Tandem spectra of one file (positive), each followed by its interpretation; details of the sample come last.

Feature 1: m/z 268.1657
70.0651 [331] = C4H8N+
84.0807 [412] = C5H10N+
112.0755 [38]
125.0709 [455] = C6H9N2O+
126.0913 [113] = C7H12NO+
136.0619 [77]
181.1339 [68] = C10H17N2O+ (loss of C3H5NO2)
209.1286 [1000] = C11H17N2O2+ (loss of C2H5NO)
226.1554 [247] = C11H20N3O2+ (loss of C2H2O)
268.1658 [91] = C13H22N3O3+ precursor
Interpretation: C13H22N3O3+; most likely C13H21N3O3 as [M+H]+. No structure assigned. Likely class: Carboxylic acids and derivatives. RT 142 s.
Structure candidates for C13H21N3O3 [M+H]+, most likely first: 0.21 CC(=O)NCCCCC1NC(=O)C2CCCN2C1=O (in silico); 0.79 not listed

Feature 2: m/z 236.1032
66.0337 [25]
80.0492 [70] = C5H6N+
84.0442 [26]
86.0599 [35]
107.0602 [162] = C6H7N2+
109.0759 [1000] = C6H9N2+
125.0708 [390] = C6H9N2O+
162.1027 [80] = C9H12N3+ (loss of C2H2O3)
190.0976 [155] = C10H12N3O+ (loss of CH2O2)
236.1035 [154] = C11H14N3O3+ precursor
Interpretation: C11H14N3O3+; most likely C11H13N3O3 as [M+H]+. No structure assigned. RT 142 s.
Structure candidates for C11H13N3O3 [M+H]+, most likely first: 0.14 Cc1cnc(CN2C(=O)CCC2C(=O)O)cn1 (in silico); 0.03 Cc1nccnc1CN1C(=O)CCC1C(=O)O (in silico); 0.83 not listed

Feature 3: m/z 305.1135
70.0649 [84] = C4H8N+
72.0804 [142] = C4H10N+
84.0442 [85] = C4H6NO+
85.0280 [306] = C4H5O2+
86.0959 [116] = C5H12N+
87.0992 [42]
146.0433 [39]
170.0448 [65] = C7H8NO4+
175.0866 [1000] = C10H11N2O+
305.1143 [183] = C15H17N2O5+ precursor
Interpretation: Best ion formula, uncertain: C15H17N2O5+. This ion alone may not settle the call. RT 144 s.

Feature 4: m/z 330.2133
60.0554 [181]
70.0649 [636] = C4H8N+
72.0806 [165] = C4H10N+
86.0961 [983] = C5H12N+
114.1018 [169] = C5H12N3+
116.0704 [433] = C5H10NO2+
128.1068 [1000] = C7H14NO+
158.0923 [544] = C6H12N3O2+
175.1190 [954] = C6H15N4O2+
330.2143 [330] = C14H28N5O4+ precursor
Interpretation: C14H28N5O4+; most likely C14H27N5O4 as [M+H]+. No structure assigned. RT 144 s.

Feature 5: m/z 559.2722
72.0803 [23]
86.0959 [122] = C5H12N+
130.0495 [62] = C5H8NO3+
147.0761 [180] = C5H11N2O3+
215.1388 [30]
227.1022 [48] = C10H15N2O4+
244.1291 [1000] = C10H18N3O4+
Interpretation: Composition C23H39N6O10+; not identified further. Likely class: Polypeptides. RT 145 s.

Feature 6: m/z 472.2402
70.0648 [437] = C4H8N+
84.0440 [341] = C4H6NO+
101.0706 [117] = C4H9N2O+
102.0546 [211] = C4H8NO2+
112.0391 [143] = C5H6NO2+
129.0656 [195] = C5H9N2O2+
133.0604 [183] = C4H9N2O3+
169.0971 [68] = C8H13N2O2+
211.1078 [301] = C10H15N2O3+
215.1391 [1000] = C10H19N2O3+
Interpretation: C20H34N5O8+; most likely C20H33N5O8 as [M+H]+. No structure assigned. Likely class: Carboxylic acids and derivatives. RT 145 s.

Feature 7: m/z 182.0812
68.0492 [394] = C4H6N+
70.0648 [104] = C4H8N+
80.0493 [200] = C5H6N+
84.0441 [108] = C4H6NO+ (loss of C5H6O2)
91.0540 [210] = C7H7+ (loss of C2H5NO3)
93.0571 [86]
98.0599 [173] = C5H8NO+ (loss of C4H4O2)
108.0806 [1000] = C7H10N+ (loss of C2H2O3)
136.0757 [918] = C8H10NO+ (loss of CH2O2)
182.0817 [101] = C9H12NO3+ precursor
Interpretation: Composition C9H12NO3+; not identified further. RT 146 s.

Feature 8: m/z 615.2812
84.0804 [60] = C5H10N+
129.1019 [127] = C6H13N2O+
150.0581 [121] = C5H12NO2S+
209.0923 [57] = C10H13N2O3+
222.1241 [79] = C11H16N3O2+
240.1344 [106] = C11H18N3O3+
247.1111 [1000]
351.1664 [104] = C16H23N4O5+
369.1772 [115] = C16H25N4O6+
615.2822 [101] = C26H43N6O9S+ precursor
Interpretation: C26H43N6O9S+; most likely C26H42N6O9S as [M+H]+. No structure assigned. Likely class: Polypeptides. RT 147 s.
Structure candidates for C26H42N6O9S [M+H]+, most likely first: 0.23 CSCCC(NC(=O)C1CCCN1C(=O)C(CCC(=O)O)NC(=O)C(CCCCN)NC(=O)C1CCC(=O)N1)C(=O)O (in silico); 0.77 not listed

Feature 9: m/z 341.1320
70.0650 [98] = C4H8N+
84.0808 [43] = C5H10N+
86.0965 [44] = C5H12N+
110.0714 [85]
152.0314 [49] = C5H7NNaO3+
170.0789 [293] = C6H13NNaO3+
192.1003 [43]
194.0427 [210] = C7H9NNaO4+
212.0535 [1000] = C7H11NNaO5+
341.1333 [236] = C13H22N2NaO7+ precursor
Interpretation: C13H22N2NaO7+; most likely C13H22N2O7 as [M+Na]+. No structure assigned. Likely class: Carboxylic acids and derivatives. RT 147 s.

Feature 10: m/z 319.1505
58.0649 [151] = C3H8N+
68.0492 [99] = C4H6N+
84.0442 [288] = C4H6NO+
86.0962 [1000] = C5H12N+
114.0548 [378] = C5H8NO2+
130.0497 [433] = C5H8NO3+
132.1018 [317] = C6H14NO2+
142.0498 [356] = C6H8NO3+
148.0968 [115] = C6H14NO3+
198.1124 [179] = C10H16NO3+
Interpretation: C13H23N2O7+; most likely C13H22N2O7 as [M+H]+. No structure assigned. Likely class: Carboxylic acids and derivatives. RT 149 s.

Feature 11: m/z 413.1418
70.0651 [36]
74.0598 [36] = C3H8NO+
84.0443 [30]
120.0653 [133] = C4H10NO3+ (piece *NC(C(=O)O)C(C)O)
136.0617 [1000] = C5H6N5+ protonated adenine
162.0410 [898] = C6H4N5O+
210.0771 [27]
266.1021 [57]
268.1060 [25]
281.1003 [445] = C12H15N3O5+•
Interpretation: Level 2: N6-Threonylcarbamoyladenosine | C15H20N6O8 | [M+H]+ | CC(O)C(NC(=O)Nc1ncnc2c1ncn2C1OC(CO)C(O)C1O)C(=O)O. Compound class: Nucleosides, nucleotides, and analogues / Purine nucleosides. RT 149 s.

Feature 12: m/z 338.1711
70.0649 [41] = C4H8N+
120.0807 [130] = C8H10N+
135.0914 [116] = C8H11N2+
136.0616 [524]
173.1075 [250] = C11H13N2+
191.1179 [1000] = C11H15N2O+
209.1286 [468] = C11H17N2O2+
302.1539 [32]
320.1615 [67]
338.1715 [126] = C16H24N3O5+ precursor
Interpretation: Composition C16H24N3O5+; not identified further. Likely class: Carboxylic acids and derivatives. RT 150 s.

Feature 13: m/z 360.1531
70.0654 [98] = C4H8N+
74.0604 [115] = C3H8NO+
84.0449 [82] = C4H6NO+
86.0967 [197] = C5H12N+
116.0708 [46] = C5H10NO2+
132.1023 [78] = C6H14NO2+
140.0714 [137] = C7H10NO2+
159.0288 [1000] = C6H7O5+
185.0921 [69] = C8H13N2O3+
203.1035 [48] = C11H16NaO2+
Interpretation: Composition C16H23N3NaO5+; not identified further. Likely class: Carboxylic acids and derivatives. This ion alone may not settle the call. RT 151 s.

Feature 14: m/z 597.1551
75.0262 [141] = C3H7S+
97.0283 [269] = C5H5O2+
103.0211 [42] = C4H7OS+
137.0458 [74]
145.0318 [531] = C6H9O2S+
163.0423 [1000] = C6H11O3S+
Interpretation: Composition C22H29N8O8S2+; not identified further. RT 152 s.
Structure candidates for C11H14N4O4S [2M+H]+, most likely first: 0.30 5'-Methylthioinosine, CSCC1OC(n2cnc3c(=O)[nH]cnc32)C(O)C1O; 0.70 not listed

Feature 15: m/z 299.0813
61.0106 [1000] = C2H5S+
69.0333 [60] = C4H5O+
75.0262 [557] = C3H7S+
97.0283 [322] = C5H5O2+
103.0211 [50] = C4H7OS+
137.0459 [136] = C5H5N4O+ (piece *n1cnc2c(=O)nc[nH]c21)
145.0318 [207] = C6H9O2S+
163.0424 [144] = C6H11O3S+ (piece *C1OC(CSC)C(O)C1O)
Interpretation: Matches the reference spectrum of 5'-Methylthioinosine. Formula C11H14N4O4S, ion [M+H]+, structure CSCC1OC(n2cnc3c(=O)nc[nH]c32)C(O)C1O. Class: 5-deoxyribonucleosides. RT 153 s.

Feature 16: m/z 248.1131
55.0540 [104] = C4H7+
57.0334 [91] = C3H5O+
65.0678 [39]
72.0806 [1000] = C4H10N+
85.0282 [485] = C4H5O2+
118.0860 [114] = C5H12NO2+
123.9994 [44]
175.0883 [34]
231.2438 [39]
Interpretation: C10H18NO6+; most likely C10H17NO6 as [M+H]+. No structure assigned. Likely class: Carboxylic acids and derivatives. RT 155 s.

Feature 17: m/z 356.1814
70.0650 [1000] = C4H8N+
72.0807 [149] = C4H10N+
84.0444 [183] = C4H6NO+
102.0548 [95] = C4H8NO2+
130.0499 [101] = C5H8NO3+
130.0858 [89] = C6H12NO2+
149.0236 [446] = C8H5O3+
181.0501 [265] = C9H9O4+
183.1134 [162] = C9H15N2O2+
209.0449 [291] = C10H9O5+
Interpretation: C16H26N3O6+; most likely C16H25N3O6 as [M+H]+. No structure assigned. RT 156 s.

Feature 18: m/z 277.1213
56.0494 [1000] = C3H6N+
84.0442 [82] = C4H6NO+
88.0214 [103] = C3H6NS+
98.0599 [340] = C5H8NO+
100.0755 [993] = C5H10NO+
117.0366 [67] = C5H9OS+
134.0269 [71] = C4H8NO2S+
134.0636 [214] = C5H12NOS+
136.0755 [66] = C8H10NO+
144.0656 [706] = C6H10NO3+
Interpretation: C11H21N2O4S+; most likely C11H20N2O4S as [M+H]+. No structure assigned. Likely class: Carboxylic acids and derivatives. RT 157 s.
Structure candidates for C11H20N2O4S [M+H]+, most likely first: 0.12 CCC(=O)NCCSCCC(NC(C)=O)C(=O)O (in silico); 0.88 not listed

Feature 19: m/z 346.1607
70.0650 [266] = C4H8N+
72.0442 [112] = C3H6NO+
72.0806 [1000] = C4H10N+
84.0442 [368] = C4H6NO+
118.0862 [376] = C5H12NO2+
130.0498 [390] = C5H8NO3+
156.1017 [255] = C8H14NO2+
184.0969 [730] = C9H14NO3+
211.0720 [109] = C9H11N2O4+
230.1029 [303] = C10H16NO5+
Interpretation: C14H24N3O7+; most likely C14H23N3O7 as [M+H]+. No structure assigned. Likely class: Carboxylic acids and derivatives. RT 157 s.
Structure candidates for C14H23N3O7 [M+H]+, most likely first: 0.11 CC(=O)NCC(=O)NC(CCC(=O)NC(C(=O)O)C(C)C)C(=O)O (in silico); 0.89 not listed

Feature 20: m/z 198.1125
68.0493 [221] = C4H6N+
69.0697 [115] = C5H9+
70.0650 [153] = C4H8N+
82.0650 [115] = C5H8N+
84.0442 [204] = C4H6NO+
86.0598 [1000] = C4H8NO+
86.0961 [116] = C5H12N+
96.0442 [162] = C5H6NO+
114.0549 [550] = C5H8NO2+ (loss of C5H8O)
152.1070 [220] = C9H14NO+ (loss of CH2O2)
Interpretation: Composition C10H16NO3+; not identified further. May be an in-source fragment. RT 158 s.

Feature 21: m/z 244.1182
69.0696 [461] = C5H9+
73.0281 [124] = C3H5O2+
73.0645 [189] = C4H9O+
85.0281 [363] = C4H5O2+
86.0962 [317] = C5H12N+
130.0497 [330] = C5H8NO3+
142.0497 [1000] = C6H8NO3+
169.0859 [568] = C9H13O3+ (loss of C2H5NO2)
198.1121 [513] = C10H16NO3+ (loss of CH2O2)
244.1177 [120] = C11H18NO5+ precursor
Interpretation: C11H18NO5+; most likely C11H17NO5 as [M+H]+. No structure assigned. Likely class: Carboxylic acids and derivatives. RT 158 s.
Structure candidates for C11H17NO5 [M+H]+, most likely first: 0.37 CC(C)CC(C(=O)O)N1CC(C(=O)O)CC1=O; 0.05 CCC(C)C(C(=O)O)N1CC(C(=O)O)CC1=O; 0.58 not listed

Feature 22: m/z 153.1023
55.9342 [56]
70.9416 [225]
80.0492 [111] = C5H6N+ (loss of C3H7NO)
88.9521 [112]
96.0680 [62]
109.0758 [1000] = C6H9N2+ (loss of C2H4O)
111.9682 [55]
125.0708 [207] = C6H9N2O+ (loss of C2H4)
135.0916 [637] = C8H11N2+ (loss of H2O)
153.1022 [114] = C8H13N2O+ precursor
Interpretation: C8H13N2O+; most likely C8H12N2O as [M+H]+. No structure assigned. Likely class: Diazines. RT 160 s.

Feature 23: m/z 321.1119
61.0104 [69] = C2H5S+
84.0442 [306] = C4H6NO+
104.0526 [254] = C4H10NS+
122.0599 [85] = C7H8NO+
128.1069 [71]
130.0497 [1000] = C5H8NO3+
133.0317 [192] = C5H9O2S+
150.0583 [188] = C5H12NO2S+
168.0657 [130] = C8H10NO3+
216.0695 [89] = C9H14NO3S+
Interpretation: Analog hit: gamma-Glutamylmethionine | CSCCC(NC(=O)CCC(N)C(=O)O)C(=O)O | [M+H]+ | delta +42.0106 | +C2H2O. That gives C12H20N2O6S ([M+H]+). The link is tentative. RT 161 s.

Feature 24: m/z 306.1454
70.0286 [348] = C3H4NO+
83.0602 [495] = C4H7N2+
84.0441 [371] = C4H6NO+
91.0540 [342] = C7H7+
95.0602 [358] = C5H7N2+
113.0708 [1000] = C5H9N2O+
120.0807 [425] = C8H10N+
139.0741 [507] = C6H9N3O+•
260.1396 [415] = C14H18N3O2+ (loss of CH2O2)
306.1459 [688] = C15H20N3O4+ precursor
Interpretation: C15H20N3O4+; most likely C15H19N3O4 as [M+H]+. No structure assigned. RT 161 s.

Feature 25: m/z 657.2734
148.0612 [32]
157.0967 [199] = C7H13N2O2+
167.0825 [31]
185.0918 [228] = C8H13N2O3+
217.0803 [46]
235.0926 [209]
305.2823 [28]
314.1353 [109]
332.1453 [1000] = C13H22N3O7+
Interpretation: Composition C27H41N6O13+; not identified further. Likely class: Peptidomimetics. RT 161 s.

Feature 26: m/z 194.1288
55.9344 [49]
58.0650 [417] = C3H8N+
80.0490 [43] = C5H6N+
82.1021 [38]
107.0489 [198] = C7H7O+ (loss of C3H9N3)
135.0440 [676]
135.0917 [220] = C8H11N2+ (loss of C2H5NO)
148.0770 [43]
149.1074 [1000] = C9H13N2+ (loss of CH3NO)
177.1023 [216] = C10H13N2O+ (loss of NH3)
Interpretation: C10H16N3O+; most likely C10H15N3O as [M+H]+. No structure assigned. RT 162 s.

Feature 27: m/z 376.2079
70.0649 [541] = C4H8N+
72.0806 [1000] = C4H10N+
74.0598 [228] = C3H8NO+
84.0442 [446] = C4H6NO+
102.0912 [511] = C5H12NO+
118.0861 [804] = C5H12NO2+
148.0968 [320] = C6H14NO3+
184.0970 [472] = C9H14NO3+
230.1037 [231] = C13H14N2O2+•
247.1293 [838] = C10H19N2O5+
Interpretation: C16H30N3O7+; most likely C16H29N3O7 as [M+H]+. No structure assigned. RT 162 s.

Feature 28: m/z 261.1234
70.0649 [1000] = C4H8N+ pyrrolinium (proline/pyrrolidine immonium)
86.0962 [126]
98.0599 [316] = C5H8NO+
107.0491 [459] = C7H7O+ hydroxybenzyl
113.0709 [83] = C5H9N2O+
119.0492 [78] = C8H7O+
136.0757 [878] = C8H10NO+ tyrosine immonium
154.0737 [80]
155.0815 [135] = C7H11N2O2+ (piece *C1N=C(O)C2CCCN2C1=O)
261.1241 [69] = C14H17N2O3+ precursor
Interpretation: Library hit: cyclo(tyrosyl-prolyl); C14H16N2O3; [M+H]+; O=C1C(Cc2ccc(O)cc2)N=C(O)C2CCCN12. Compound class: Organic acids and derivatives / Carboxylic acids and derivatives. RT 165 s.

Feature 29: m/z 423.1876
70.0649 [143] = C4H8N+
84.0442 [1000] = C4H6NO+
120.0807 [923] = C8H10N+
130.0499 [452] = C5H8NO3+
166.0864 [511] = C9H12NO2+
186.0916 [626] = C12H12NO+
223.0716 [164] = C10H11N2O4+
241.0823 [428] = C10H13N2O5+
258.1096 [251] = C12H18O6+•
405.1777 [149]
Interpretation: C19H27N4O7+; most likely C19H26N4O7 as [M+H]+. No structure assigned. RT 169 s.
Structure candidates for C19H26N4O7 [M+H]+, most likely first: 0.30 Glu-Gln-Phe, NC(=O)CCC(NC(=O)C(N)CCC(=O)O)C(=O)NC(Cc1ccccc1)C(=O)O; 0.06 Gln-Glu-Phe, NC(=O)CCC(N)C(=O)NC(CCC(=O)O)C(=O)NC(Cc1ccccc1)C(=O)O; 0.64 not listed

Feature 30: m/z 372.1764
84.0442 [1000] = C4H6NO+
86.0962 [878] = C5H12N+
102.0547 [148] = C4H8NO2+
130.0497 [355] = C5H8NO3+
132.1019 [185] = C6H14NO2+
148.0606 [194] = C5H10NO4+
197.1282 [219] = C10H17N2O2+
198.1122 [125] = C10H16NO3+
241.0830 [121]
326.1709 [119] = C15H24N3O5+ (loss of CH2O2)
Interpretation: Composition C16H26N3O7+; not identified further. Likely class: Carboxylic acids and derivatives. RT 169 s.

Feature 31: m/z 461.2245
86.0962 [801] = C5H12N+
130.0498 [147] = C5H8NO3+
132.1018 [813] = C6H14NO2+
198.1125 [299] = C10H16NO3+
201.0871 [420] = C8H13N2O4+
219.0979 [142] = C8H15N2O5+
244.1185 [197] = C11H18NO5+
261.1447 [1000] = C11H21N2O5+
286.1770 [264]
332.1822 [538]
Interpretation: C19H33N4O9+; most likely C19H32N4O9 as [M+H]+. No structure assigned. Likely class: Carboxylic acids and derivatives. RT 169 s.

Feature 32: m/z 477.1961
70.0648 [128] = C4H8N+
72.0804 [77] = C4H10N+
86.0960 [62] = C5H12N+
138.0523 [189] = C5H9NNaO2+
235.0690 [268] = C9H12N2NaO4+
237.1210 [1000] = C10H18N2NaO3+
263.0639 [337] = C10H12N2NaO5+
281.0740 [197] = C10H14N2NaO6+
378.1276 [594] = C15H21N3NaO7+ (loss of C5H9NO)
477.1963 [507] = C20H30N4NaO8+ precursor
Interpretation: C20H30N4NaO8+; most likely C20H30N4O8 as [M+Na]+. No structure assigned. Likely class: Polypeptides. RT 173 s.
Structure candidates for C20H30N4O8 [M+Na]+, most likely first: 0.21 CC(C)C(NC(=O)C1CCCN1C(=O)C(CCC(=O)O)NC(=O)C1CCC(=O)N1)C(=O)O (in silico); 0.79 not listed

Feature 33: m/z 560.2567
86.0960 [409] = C5H12N+
185.0920 [112] = C8H13N2O3+
203.1025 [1000] = C8H15N2O4+
213.0860 [44] = C9H13N2O4+
217.1186 [152] = C9H17N2O4+
225.1239 [81] = C11H17N2O3+
229.1184 [130] = C10H17N2O4+
231.0981 [50] = C9H15N2O5+
300.1204 [42]
318.1296 [81] = C12H20N3O7+
Interpretation: C23H38N5O11+; most likely C23H37N5O11 as [M+H]+. No structure assigned. RT 174 s.

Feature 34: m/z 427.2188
70.0650 [1000] = C4H8N+
72.0806 [39]
84.0446 [34]
86.0963 [181] = C5H12N+
101.0596 [35]
140.0702 [48] = C7H10NO2+
169.1333 [54] = C9H17N2O+
181.0970 [31]
185.0929 [44]
215.1391 [998] = C10H19N2O3+
Interpretation: C19H31N4O7+; most likely C19H30N4O7 as [M+H]+. No structure assigned. RT 175 s.

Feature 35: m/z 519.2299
84.0441 [250] = C4H6NO+
86.0962 [783] = C5H12N+
130.0497 [187] = C5H8NO3+
132.1017 [732] = C6H14NO2+
142.0499 [248] = C6H8NO3+
198.1124 [493] = C10H16NO3+
241.0822 [234] = C10H13N2O5+
244.1178 [170] = C11H18NO5+
261.1447 [1000] = C11H21N2O5+
390.1876 [176]
Interpretation: C21H35N4O11+; most likely C21H34N4O11 as [M+H]+. No structure assigned. Likely class: Carboxylic acids and derivatives. RT 175 s.
Structure candidates for C21H34N4O11 [M+H]+, most likely first: 0.16 CC(C)CC(NC(=O)CCC(NC(=O)CCC(NC(=O)CCC(N)C(=O)O)C(=O)O)C(=O)O)C(=O)O (in silico); 0.84 not listed

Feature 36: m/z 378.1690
70.0650 [280]
72.0806 [623]
104.0527 [562] = C4H10NS+
118.0862 [286]
122.0600 [273] = C7H8NO+
133.0318 [604] = C5H9O2S+
150.0583 [1000] = C5H12NO2S+
168.0657 [295] = C8H10NO3+
183.1129 [742] = C9H15N2O2+
216.0691 [274] = C9H14NO3S+
Interpretation: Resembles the [M+H]+ spectrum of gamma-Glutamylmethionine (CSCCC(NC(=O)CCC(N)C(=O)O)C(=O)O, m/z 279.1009); the precursor differs by +C5H9NO. Formula C15H27N3O6S, [M+H]+. The link is tentative. RT 175 s.

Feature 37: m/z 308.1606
72.0804 [23]
84.0438 [28]
98.0595 [20]
133.0759 [22]
135.0911 [133] = C8H11N2+
146.0833 [35]
161.1071 [775] = C10H13N2+
179.1178 [1000] = C10H15N2O+
270.7773 [21]
308.1616 [167] = C15H22N3O4+ precursor
Interpretation: Best ion formula, uncertain: C15H22N3O4+. RT 176 s.

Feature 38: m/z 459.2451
70.0649 [1000] = C4H8N+
74.0599 [133] = C3H8NO+
86.0962 [142] = C5H12N+
154.0863 [69] = C8H12NO2+
185.0922 [305] = C8H13N2O3+
203.1022 [97] = C8H15N2O4+
213.0872 [198] = C9H13N2O4+
215.1394 [370] = C10H19N2O3+
229.1553 [667] = C11H21N2O3+
328.1141 [76] = C13H18N3O7+
Interpretation: Composition C20H35N4O8+; not identified further. May be an in-source fragment. RT 178 s.

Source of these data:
Species: Amycolatopsis japonicum
MS platform: Orbitrap ID-X
Preparation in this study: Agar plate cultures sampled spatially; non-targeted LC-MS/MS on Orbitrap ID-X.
Genotype: EDDS gene deletion mutant
Setting: agar plate
Project: Spatial Metabolomics of Amycolatopsis japonicum and different soil strain interactions
Keywords: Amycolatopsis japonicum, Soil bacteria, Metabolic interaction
